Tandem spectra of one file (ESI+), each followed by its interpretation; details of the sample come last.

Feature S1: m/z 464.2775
[335.2581] 100 C21H35O3+
[261.2211] 7 C18H29O+
[187.0365] 4 C4H12O6P+
[169.0262] 18 C4H10O5P+
[135.1169] 6 C10H15+
[133.1013] 4 C10H13+
[123.1169] 4 C9H15+
[121.1012] 9 C9H13+
[119.0857] 4 C9H11+
[112.9999] 20 CH6O4P+
[109.1013] 10 C8H13+
[107.0856] 8 C8H11+
[105.0700] 4 C8H9+
[95.0856] 20 C7H11+
[93.0700] 13 C7H9+
[91.0543] 4 C7H7+
[81.0701] 20 C6H9+
[79.0545] 8 C6H7+
Result: Likely formula C22H39O7P ([M+NH4]+, ion C22H43NO7P+). Likely class: Glycerophospholipids. It comes off at 5.0 min.
Ranked candidates for C22H39O7P [M+NH4]+: CCC=CCC=CCC=CCCCCCCCC(=O)OCC(O)COP(=O)(O)OC (in silico) (16%) | CCC=CCC=CCC=CCCCCCCCC(=O)OC(CO)COP(=O)(O)OC (in silico) (3%) | not listed (81%)

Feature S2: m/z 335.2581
[335.2580] 100 C21H35O3+ (precursor)
[261.2215] 10 C18H29O+ (loss of C3H6O2)
[149.1325] 9 C11H17+
[145.1013] 9 C11H13+
[135.1169] 21 C10H15+
[133.1012] 11 C10H13+
[131.0856] 10 C10H11+
[123.1168] 11 C9H15+
[121.1012] 25 C9H13+
[119.0856] 12 C9H11+
[109.1013] 32 C8H13+
[107.0856] 24 C8H11+
[105.0700] 14 C8H9+
[95.0856] 61 C7H11+
[93.0700] 36 C7H9+
[91.0544] 13 C7H7+
[81.0701] 66 C6H9+
[79.0545] 25 C6H7+
Result: The ion is C21H35O3+. It comes off at 5.0 min.

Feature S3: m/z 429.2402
[261.2213] 17 C18H29O+
[243.2108] 8 C18H27+
[169.0262] 100 C4H10O5P+
[159.1169] 4
[149.1329] 4 C11H17+
[145.1012] 3
[135.1168] 6 C10H15+
[133.1012] 7 C10H13+
[121.1011] 7 C9H13+
[119.0857] 7 C9H11+
[112.9999] 73 CH6O4P+
[109.1012] 3
[107.0856] 6 C8H11+
[105.0699] 3
[95.0856] 6 C7H11+
[93.0700] 6 C7H9+
[81.0701] 6 C6H9+
[79.0545] 4 C6H7+
Result: The ion is C22H38O6P+. This ion alone may not settle the call. It comes off at 5.0 min.

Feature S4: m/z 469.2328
[469.2326] 51 C22H39NaO7P+ (precursor)
[375.2511] 3
[357.2398] 17
[335.2579] 42 C21H35O3+
[209.0193] 3
[145.1014] 3
[135.1169] 4 C10H15+
[134.9818] 100 CH5NaO4P+
[121.1012] 8 C9H13+
[119.0856] 3
[109.1011] 6 C8H13+
[107.0855] 5 C8H11+
[105.0698] 4 C8H9+
[95.0856] 16 C7H11+
[93.0699] 10 C7H9+
[91.0542] 4 C7H7+
[81.0701] 16 C6H9+
[79.0545] 8 C6H7+
Result: Likely formula C22H39O7P ([M+Na]+, ion C22H39NaO7P+). It comes off at 5.0 min.

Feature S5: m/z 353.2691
[353.2684] 19 C21H37O4+ (precursor)
[261.2215] 100 C18H29O+ (loss of C3H8O3)
[243.2109] 38 C18H27+
[173.1328] 27 C13H17+
[163.1482] 20 C12H19+
[161.1326] 19 C12H17+
[159.1170] 20 C12H15+
[149.1327] 30 C11H17+
[145.1015] 20 C11H13+
[135.1169] 31 C10H15+
[131.0858] 22 C10H11+
[123.1170] 26 C9H15+
[121.1013] 38 C9H13+
[109.1013] 40 C8H13+
[107.0857] 39 C8H11+
[95.0856] 57 C7H11+
[93.0701] 33 C7H9+
[81.0701] 64 C6H9+
Result: The ion is C21H37O4+. Likely class: Fatty Acyls. It comes off at 5.0 min.

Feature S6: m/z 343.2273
[343.2270] 74 C22H31O3+ (precursor)
[221.1539] 31 C14H21O2+
[165.0911] 23 C10H13O2+
[163.1118] 67 C11H15O+
[151.0755] 54 C9H11O2+
[145.1012] 100 C11H13+
[135.1168] 23 C10H15+
[135.0805] 29 C9H11O+
[123.0804] 21 C8H11O+
[121.1012] 17 C9H13+
[119.0856] 21 C9H11+
[117.0698] 26 C9H9+
[107.0855] 46 C8H11+
[105.0699] 52 C8H9+
[95.0856] 48 C7H11+
[95.0492] 51 C6H7O+
[93.0700] 59 C7H9+
[81.0701] 20 C6H9+
Result: The ion is C22H31O3+. It comes off at 5.0 min.

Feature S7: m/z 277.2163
[277.2163] 74 C18H29O2+ (precursor)
[163.1479] 11 C12H19+
[161.1326] 9 C12H17+
[149.1327] 42 C11H17+
[147.1170] 12 C11H15+
[135.1168] 98 C10H15+
[133.1011] 20 C10H13+
[121.1012] 63 C9H13+
[119.0856] 13 C9H11+
[109.1013] 21 C8H13+
[107.0856] 67 C8H11+
[105.0700] 12 C8H9+
[95.0856] 25 C7H11+
[93.0700] 100 C7H9+
[91.0543] 19 C7H7+
[83.0857] 10 C6H11+
[81.0701] 32 C6H9+
[79.0545] 61 C6H7+
Result: The ion is C18H29O2+. It comes off at 5.1 min.

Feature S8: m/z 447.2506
[335.2581] 100 C21H35O3+
[261.2213] 21 C18H29O+
[243.2102] 10 C18H27+
[169.0262] 39 C4H10O5P+
[149.1328] 10 C11H17+
[135.1168] 13 C10H15+
[133.1012] 9 C10H13+
[131.0856] 10 C10H11+
[123.1168] 10 C9H15+
[121.1012] 18 C9H13+
[119.0857] 13 C9H11+
[112.9999] 59 CH6O4P+
[109.1013] 20 C8H13+
[107.0855] 13 C8H11+
[95.0856] 37 C7H11+
[93.0699] 23 C7H9+
[81.0701] 34 C6H9+
[79.0544] 12 C6H7+
Result: Likely formula C22H39O7P ([M+H]+, ion C22H40O7P+). Likely class: Glycerophospholipids. It comes off at 5.1 min.
Ranked candidates for C22H39O7P [M+H]+: CCC=CCC=CCC=CCCCCCCCC(=O)OCC(O)COP(=O)(O)OC (in silico) (11%) | CCC=CCC=CCC=CCCCCCCCC(=O)OC(CO)COP(=O)(O)OC (in silico) (4%) | not listed (85%)

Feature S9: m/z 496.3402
[496.3401] 15 C24H51NO7P+ (precursor)
[478.3295] 8 C24H49NO6P+ (loss of H2O)
[313.2734] 2
[184.0735] 100 C5H15NO4P+
[124.9999] 8 C2H6O4P+
[104.1071] 81 C5H14NO+
[86.0966] 20 C5H12N+
Result: LPC 16:0, C24H50NO7P, [M+H]+; lysophosphatidylcholine by its class-specific fragments. It comes off at 5.1 min.

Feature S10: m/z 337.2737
[337.2737] 100 C21H37O3+ (precursor)
[263.2369] 6 C18H31O+ (loss of C3H6O2)
[147.1167] 9 C11H15+
[135.1166] 7 C10H15+
[133.1012] 12 C10H13+
[123.1168] 16 C9H15+
[121.1012] 14 C9H13+
[119.0856] 9 C9H11+
[109.1012] 30 C8H13+
[107.0856] 13 C8H11+
[105.0698] 10 C8H9+
[97.1012] 15 C7H13+
[95.0856] 64 C7H11+
[93.0700] 19 C7H9+
[91.0543] 11 C7H7+
[83.0857] 26 C6H11+
[81.0701] 67 C6H9+
[79.0544] 14 C6H7+
Result: The ion is C21H37O3+. It comes off at 5.2 min.

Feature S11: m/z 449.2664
[337.2738] 100 C21H37O3+
[263.2371] 6 C18H31O+
[169.0262] 36 C4H10O5P+
[147.1169] 4 C11H15+
[133.1011] 6 C10H13+
[123.1168] 7 C9H15+
[121.1012] 7 C9H13+
[119.0855] 4 C9H11+
[112.9999] 38 CH6O4P+
[109.1013] 13 C8H13+
[107.0856] 6 C8H11+
[97.1013] 6 C7H13+
[95.0856] 26 C7H11+
[93.0700] 8 C7H9+
[91.0543] 4
[83.0857] 10 C6H11+
[81.0701] 27 C6H9+
[79.0544] 6 C6H7+
Result: Likely formula C22H41O7P ([M+H]+, ion C22H42O7P+). Likely class: Glycerophospholipids. It comes off at 5.2 min.
Ranked candidates for C22H41O7P [M+H]+: CCCCCC=CCC=CCCCCCCCC(=O)OCC(O)COP(=O)(O)OC (44%) | CCCCCC=CCC=CCCCCCCCC(=O)OC(CO)COP(=O)(O)OC (in silico) (5%) | not listed (51%)

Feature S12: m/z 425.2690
[407.2582] 62 C27H35O3+ (loss of H2O)
[298.1926] 67 C20H26O2+•
[211.1482] 36 C16H19+
[171.1167] 44 C13H15+
[169.1012] 37 C13H13+
[157.1012] 68 C12H13+
[145.1011] 51 C11H13+
[139.1117] 37 C9H15O+
[125.0961] 53 C8H13O+
[119.0855] 42 C9H11+
[113.0961] 42 C7H13O+
[107.0855] 100 C8H11+
[105.0699] 58 C8H9+
[97.0648] 71 C6H9O+
[95.0855] 43 C7H11+
[95.0491] 90 C6H7O+
[93.0699] 43 C7H9+
[83.0857] 85 C6H11+
Result: The ion is C27H37O4+. It comes off at 5.2 min.

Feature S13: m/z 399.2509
[359.4305] 2
[299.1609] 35 C12H28O6P+
[199.0730] 100 C6H16O5P+
[143.0106] 17 C2H8O5P+
[125.0000] 4 C2H6O4P+
[120.0892] 4
[119.0855] 14
[109.1007] 2
[101.0962] 37 C6H13O+
[98.9842] 16 H4O4P+
[83.0855] 20 C6H11+
Result: Level 3: C18H39O7P | [M+H]+ | Tri(butoxyethyl)phosphate or isomer | CCCCOCCOP(=O)(OCCOCCCC)OCCOCCCC. Class: Organic phosphoric acids and derivatives. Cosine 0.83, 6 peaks. It comes off at 5.3 min.

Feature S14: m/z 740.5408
[599.5027] 8
[597.4904] 2
[551.5033] 100 C35H67O4+
[337.2740] 4
[313.2732] 5 C19H37O3+
[306.2787] 11 C20H36NO+
[239.2371] 6 C16H31O+
[184.0733] 7
[137.1330] 3
[123.1171] 7 C9H15+
[109.1012] 13 C8H13+
[97.1012] 8 C7H13+
[95.0856] 20 C7H11+
[93.0701] 3
[85.1013] 12 C6H13+
[83.0857] 10 C6H11+
[81.0701] 15 C6H9+
[79.0545] 3
Result: Level 3: PG 32:0 | C38H75O10P | [M+NH4]+. It comes off at 5.3 min.

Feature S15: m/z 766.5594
[577.5190] 100 C37H69O4+
[313.2739] 3
[265.2521] 3
[195.0030] 7
[184.0737] 4
[135.1171] 4
[133.0859] 3
[123.1171] 4
[121.1011] 5 C9H13+
[111.1167] 4 C8H15+
[109.1014] 10 C8H13+
[97.1013] 10 C7H13+
[95.0858] 16 C7H11+
[93.0701] 4
[89.0598] 5
[85.1015] 7 C6H13+
[83.0858] 12 C6H11+
[81.0702] 12 C6H9+
Result: PG 34:1, C40H77O10P, [M+NH4]+; phosphatidylglycerol (or its isomer BMP) by its class-specific fragments. It comes off at 5.3 min.

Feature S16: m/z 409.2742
[409.2745] 32 C27H37O3+ (precursor)
[221.1539] 100 C14H21O2+
[203.1434] 35 C14H19O+
[165.0912] 79 C10H13O2+
[157.1015] 40 C12H13+
[151.0756] 38 C9H11O2+
[147.1169] 31 C11H15+
[147.0806] 32 C10H11O+
[145.1013] 56 C11H13+
[133.1014] 33 C10H13+
[121.0649] 28 C8H9O+
[119.0857] 59 C9H11+
[107.0856] 30 C8H11+
[105.0701] 64 C8H9+
[95.0857] 44 C7H11+
[95.0493] 50 C6H7O+
[93.0701] 58 C7H9+
[81.0701] 38 C6H9+
Result: Likely formula C27H36O3 ([M+H]+, ion C27H37O3+). Likely class: Prenol lipids. It comes off at 5.3 min.
Ranked candidates for C27H36O3 [M+H]+: Apo-10'-violaxanthal, CC(C=CC=O)=CC=CC=C(C)C=CC=C(C)C=CC12OC1(C)CC(O)CC2(C)C (23%) | CC(C=CC=O)=CC=CC=C(C)C=CC=C(C)C1C=C2C(C)(C)CC(O)CC2(C)O1 (in silico) (5%) | CC(=O)CCCC(C)(C)C(=O)C=CC(C)=CC=CC(C)=CC=CC=C(C)C=CC=O (3%) | not listed (69%)

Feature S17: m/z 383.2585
[383.2582] 43 C25H35O3+ (precursor)
[221.1540] 100 C14H21O2+
[203.1434] 41 C14H19O+
[165.0912] 61 C10H13O2+
[157.1014] 49 C12H13+
[151.0755] 42 C9H11O2+
[147.0806] 28 C10H11O+
[145.1014] 39 C11H13+
[143.0856] 24 C11H11+
[133.1013] 27 C10H13+
[133.0649] 30 C9H9O+
[121.1012] 36 C9H13+
[119.0856] 36 C9H11+
[109.1013] 74 C8H13+
[107.0856] 32 C8H11+
[105.0701] 45 C8H9+
[95.0857] 25 C7H11+
[93.0700] 51 C7H9+
Result: The ion is C25H35O3+. It comes off at 5.4 min.

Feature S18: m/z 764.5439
[589.4467] 17
[575.5039] 100 C37H67O4+
[277.1795] 12 C17H25O3+
[265.2537] 2
[249.1850] 4 C16H25O2+
[231.1744] 4 C16H23O+
[184.0735] 6
[137.0599] 14 C8H9O2+
[135.1169] 8 C10H15+
[121.1013] 6 C9H13+
[111.1172] 9 C8H15+
[109.1013] 9 C8H13+
[107.0857] 4 C8H11+
[97.1014] 16 C7H13+
[95.0856] 16 C7H11+
[93.0701] 5 C7H9+
[83.0857] 16 C6H11+
[81.0702] 13 C6H9+
Result: Level 3: PG 34:2 | C40H75O10P | [M+NH4]+. Only the total of carbons and double bonds is known. It comes off at 5.4 min.

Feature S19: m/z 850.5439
[573.4881] 100 C37H65O4+
[184.0735] 19
[135.1169] 5 C10H15+
[131.0857] 3
[123.1168] 4 C9H15+
[121.1011] 7 C9H13+
[119.0856] 4
[109.1013] 11 C8H13+
[107.0855] 7 C8H11+
[105.0700] 4 C8H9+
[97.1012] 3
[95.0856] 19 C7H11+
[93.0700] 12 C7H9+
[91.0542] 4
[85.1014] 6 C6H13+
[83.0857] 7 C6H11+
[81.0701] 16 C6H9+
[79.0545] 9 C6H7+
Result: PI 34:3, C43H77O13P, [M+NH4]+; phosphatidylinositol by its class-specific fragments. It comes off at 5.5 min.

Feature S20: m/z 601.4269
[233.1534] 37 C15H21O2+
[221.1541] 38 C14H21O2+
[197.1325] 37 C15H17+
[171.1169] 41 C13H15+
[167.1069] 51 C10H15O2+
[159.1169] 49 C12H15+
[157.1014] 67 C12H13+
[145.1012] 76 C11H13+
[133.1011] 63 C10H13+
[131.0856] 45 C10H11+
[121.1012] 100 C9H13+
[119.0856] 81 C9H11+
[109.1012] 47 C8H13+
[107.0856] 80 C8H11+
[105.0699] 59 C8H9+
[95.0857] 57 C7H11+
[93.0699] 73 C7H9+
[81.0701] 52 C6H9+
Result: The ion is C40H57O4+. Likely class: Prenol lipids. It comes off at 5.5 min.

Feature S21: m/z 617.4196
[221.1535] 100 C14H21O2+
[181.1221] 46 C11H17O2+
[171.1175] 39 C13H15+
[167.1066] 77 C10H15O2+
[165.0914] 58 C10H13O2+
[163.1121] 54 C11H15O+
[159.1171] 33 C12H15+
[157.1014] 58 C12H13+
[145.1014] 65 C11H13+
[133.1013] 42 C10H13+
[131.0855] 38 C10H11+
[121.1013] 78 C9H13+
[119.0856] 53 C9H11+
[107.0857] 69 C8H11+
[105.0699] 43 C8H9+
[93.0700] 59 C7H9+
[83.0858] 47 C6H11+
[81.0700] 33 C6H9+
Result: Ion formula probably C40H57O5+. It comes off at 5.6 min.

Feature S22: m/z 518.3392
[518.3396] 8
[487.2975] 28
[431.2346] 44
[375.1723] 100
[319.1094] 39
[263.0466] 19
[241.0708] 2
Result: No annotation. It comes off at 5.6 min.

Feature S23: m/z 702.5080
[573.4882] 100 C37H65O4+
[239.2372] 4 C16H31O+
[169.0262] 9 C4H10O5P+
[135.1169] 7 C10H15+
[123.1168] 5 C9H15+
[121.1012] 11 C9H13+
[119.0856] 5 C9H11+
[109.1012] 13 C8H13+
[107.0856] 9 C8H11+
[105.0699] 4 C8H9+
[97.1013] 5 C7H13+
[95.0856] 25 C7H11+
[93.0700] 15 C7H9+
[91.0543] 5 C7H7+
[85.1013] 9 C6H13+
[83.0857] 9 C6H11+
[81.0701] 22 C6H9+
[79.0545] 10 C6H7+
Result: The ion is C38H73NO8P+. Likely class: Glycerophospholipids. It comes off at 5.6 min.

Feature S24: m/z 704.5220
[575.5027] 100 C37H67O4+
[263.2369] 3
[239.2369] 3
[169.0265] 9 C4H10O5P+
[133.1008] 3
[123.1170] 7 C9H15+
[121.1013] 5 C9H13+
[112.9998] 3
[109.1013] 14 C8H13+
[107.0856] 5 C8H11+
[97.1014] 5 C7H13+
[95.0857] 26 C7H11+
[93.0700] 6 C7H9+
[91.0542] 2
[85.1014] 7 C6H13+
[83.0858] 8 C6H11+
[81.0701] 22 C6H9+
[79.0545] 5 C6H7+
Result: The ion is C38H75NO8P+. It comes off at 5.8 min.

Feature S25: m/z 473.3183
[417.2564] 34 C25H38O3P+ (loss of C4H8)
[361.1927] 100 C21H30O3P+
[305.1302] 50 C17H22O3P+
[249.0675] 41 C13H14O3P+
[145.0160] 3
Result: Likely formula C29H45O3P ([M+H]+, ion C29H46O3P+). Likely class: Benzene and substituted derivatives. It comes off at 6.0 min.
Ranked candidates for C29H45O3P [M+H]+: CC(C)(C)c1ccc(OP(C)(=O)Oc2ccc(C(C)(C)C)cc2C(C)(C)C)c(C(C)(C)C)c1 (25%) | bis(2,4-ditert-butylphenyl) methyl phosphite, COP(Oc1ccc(C(C)(C)C)cc1C(C)(C)C)Oc1ccc(C(C)(C)C)cc1C(C)(C)C (14%) | Cc1cc(C(C)(C)C)c(OP(O)Oc2ccc(C(C)(C)C)cc2C(C)(C)C)c(C(C)(C)C)c1 (11%) | not listed (50%)

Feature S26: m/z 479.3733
[436.8350] 5
[419.3518] 36 C27H47O3+ (loss of C2H4O2)
[335.2576] 6 C21H35O3+
[293.2132] 8
[265.1805] 8 C16H25O3+
[195.1026] 5 C11H15O3+
[191.1075] 10 C12H15O2+
[179.1070] 11 C11H15O2+
[177.0919] 10 C11H13O2+
[165.0910] 31 C10H13O2+
[153.0547] 100 C8H9O3+
[151.0757] 29 C9H11O2+
[125.0602] 8 C7H9O2+
[89.0599] 34
[85.1016] 36 C6H13+
Result: Likely formula C29H50O5 ([M+H]+, ion C29H51O5+). It comes off at 6.0 min.

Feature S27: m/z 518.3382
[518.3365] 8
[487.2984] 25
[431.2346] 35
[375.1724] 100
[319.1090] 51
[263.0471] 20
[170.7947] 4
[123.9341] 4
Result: Unknown. It comes off at 6.0 min.

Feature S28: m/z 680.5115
[645.4744] 7 C39H65O7+ (loss of H2O + NH3)
[613.4476] 76 C38H61O6+ (loss of CH9NO2)
[551.5011] 48
[495.2641] 8
[351.2174] 22 C20H31O5+
[337.2738] 44 C21H37O3+
[295.1897] 26 C17H27O4+
[277.1797] 90 C17H25O3+
[249.1848] 21 C16H25O2+
[231.1746] 21 C16H23O+
[203.1794] 8 C15H23+
[184.0736] 24 C9H12O4+•
[137.0598] 100 C8H9O2+
[111.0443] 20 C6H7O2+
[109.1015] 17 C8H13+
[95.0858] 25 C7H11+
[83.0858] 14 C6H11+
[81.0702] 26 C6H9+
Result: Likely formula C39H66O8 ([M+NH4]+, ion C39H70NO8+). It comes off at 6.0 min.

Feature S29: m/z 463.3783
[463.3788] 53 C29H51O4+ (precursor)
[445.3681] 65 C29H49O3+ (loss of H2O)
[417.3732] 23 C28H49O2+ (loss of CH2O2)
[373.3099] 7 C25H41O2+ (loss of C4H10O2)
[347.3315] 25 C24H43O+
[319.2997] 15 C22H39O+
[177.0909] 19 C11H13O2+
[167.0705] 7 C9H11O3+
[139.0754] 100 C8H11O2+
[127.0754] 58 C7H11O2+
[125.0599] 15 C7H9O2+
[123.0803] 11 C8H11O+
[109.0648] 12 C7H9O+
[97.1011] 12 C7H13+
[95.0855] 13 C7H11+
[85.1014] 17 C6H13+
[83.0858] 10 C6H11+
[81.0701] 11 C6H9+
Result: The ion is C29H51O4+. It comes off at 6.0 min.

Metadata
Source: Cucumis melo (melon)
MS platform: Q Exactive
Time: 5 days
Treatment: co-inoculation Pseudomonas chlororaphis 1606 + Bacillus subtilis triple mutant
Material: leaves
Data set: bacterized leaves
